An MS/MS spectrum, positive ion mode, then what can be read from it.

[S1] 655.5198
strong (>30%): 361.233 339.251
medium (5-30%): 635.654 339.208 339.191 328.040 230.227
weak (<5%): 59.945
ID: Unassigned. Eluted at 649 s.

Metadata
Mass spectrometer: Q Exactive
This injection: material: Tomato; method: reverse phase C18, positive ESI, Q Exactive; extract: methanol-water 1:1
Dataset: Burger ingredients common human diet
